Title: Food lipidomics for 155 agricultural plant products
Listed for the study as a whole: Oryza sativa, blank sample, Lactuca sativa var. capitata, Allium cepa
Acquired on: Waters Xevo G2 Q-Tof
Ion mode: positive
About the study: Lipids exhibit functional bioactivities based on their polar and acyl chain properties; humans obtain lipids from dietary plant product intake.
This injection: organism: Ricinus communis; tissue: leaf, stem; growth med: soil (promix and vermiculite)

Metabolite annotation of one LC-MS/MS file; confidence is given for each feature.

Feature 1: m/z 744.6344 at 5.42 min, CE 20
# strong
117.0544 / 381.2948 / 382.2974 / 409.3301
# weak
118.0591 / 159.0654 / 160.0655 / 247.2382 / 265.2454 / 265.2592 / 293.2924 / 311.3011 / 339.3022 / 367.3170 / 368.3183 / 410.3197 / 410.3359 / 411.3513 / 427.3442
No annotation.

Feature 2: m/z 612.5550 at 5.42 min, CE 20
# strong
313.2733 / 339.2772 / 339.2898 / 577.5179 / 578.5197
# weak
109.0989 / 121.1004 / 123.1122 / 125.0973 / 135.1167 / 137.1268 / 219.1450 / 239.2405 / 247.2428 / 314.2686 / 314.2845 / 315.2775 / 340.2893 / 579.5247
Ion formula C37H74NO5+; adduct and structure open. Estimated probability 1.00.
Peaks:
135.1167 C10H15+
313.2733 C19H37O3+
314.2686 C18H36NO3+
314.2845 C22H36N+
339.2898 C21H39O3+
577.5179 C37H69O4+

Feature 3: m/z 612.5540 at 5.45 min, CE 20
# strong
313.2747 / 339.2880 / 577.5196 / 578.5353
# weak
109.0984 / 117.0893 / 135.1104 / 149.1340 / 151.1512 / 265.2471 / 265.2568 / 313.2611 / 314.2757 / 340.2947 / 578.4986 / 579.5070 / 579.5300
diacylglycerol; DG 16:0_18:1; C37H70O5; [M+NH4]+.
Peaks:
313.2747 C19H37O3+
339.2880 C21H39O3+
577.5196 C37H69O4+

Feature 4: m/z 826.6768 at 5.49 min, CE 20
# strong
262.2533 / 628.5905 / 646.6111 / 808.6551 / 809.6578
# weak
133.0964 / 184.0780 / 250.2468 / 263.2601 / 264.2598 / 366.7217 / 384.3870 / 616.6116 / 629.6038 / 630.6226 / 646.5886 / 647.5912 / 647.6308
C48H92NO9+; most likely C48H91NO9 as [M+H]+. No structure assigned. Class: Sphingolipids. Estimated probability 0.91.
Peaks:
262.2533 C18H32N+
628.5905 C38H78NO5+
630.6226 C42H80NO2+
646.6111 C42H80NO3+
647.6308 C43H83O3+

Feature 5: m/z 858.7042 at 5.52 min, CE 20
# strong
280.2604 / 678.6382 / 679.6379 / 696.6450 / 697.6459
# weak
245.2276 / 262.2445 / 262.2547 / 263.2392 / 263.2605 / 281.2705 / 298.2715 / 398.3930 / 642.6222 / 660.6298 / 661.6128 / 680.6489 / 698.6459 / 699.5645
C49H96NO10+; most likely C49H95NO10 as [M+H]+. No structure assigned. Class: Sphingolipids. Estimated probability 0.96.
Peaks:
245.2276 C18H29+
262.2547 C18H32N+
660.6298 C43H82NO3+
661.6128 C43H81O4+
678.6382 C43H84NO4+
679.6379 C47H83O2+
696.6450 C47H84O3+•
697.6459 C47H85O3+
698.6459 C46H84NO3+
